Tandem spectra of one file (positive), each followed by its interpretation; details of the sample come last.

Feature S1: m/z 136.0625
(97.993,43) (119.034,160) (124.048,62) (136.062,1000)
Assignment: Ion formula C5H6N5+; adduct and structure open. Eluted at 1.7 min.

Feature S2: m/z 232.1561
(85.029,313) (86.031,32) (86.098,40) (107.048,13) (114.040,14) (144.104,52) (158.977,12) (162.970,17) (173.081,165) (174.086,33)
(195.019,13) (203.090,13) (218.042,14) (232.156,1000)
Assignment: Lipid: CAR 4:0 (C11H21NO4, [M+H]+). Branching and the place of the chain on the backbone are not determined. Eluted at 1.6 min.

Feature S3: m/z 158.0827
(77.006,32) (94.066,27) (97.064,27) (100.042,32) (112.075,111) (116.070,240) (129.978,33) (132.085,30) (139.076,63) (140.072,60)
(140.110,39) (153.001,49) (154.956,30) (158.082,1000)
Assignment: Ion C7H12NO3+, likely [M+H]+ of C7H11NO3; structure open. Class: Carboxylic acids and derivatives. Eluted at 1.8 min.
Chance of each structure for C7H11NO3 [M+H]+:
  0.39 N-acetylproline, CC(=O)N1CCCC1C(=O)O
  0.61 none of these

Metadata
Species: Mus musculus
Acquired on: Bruker impact HD (Q-TOF)
Material: fetal brain
Time: embryonic day 17.5
Project: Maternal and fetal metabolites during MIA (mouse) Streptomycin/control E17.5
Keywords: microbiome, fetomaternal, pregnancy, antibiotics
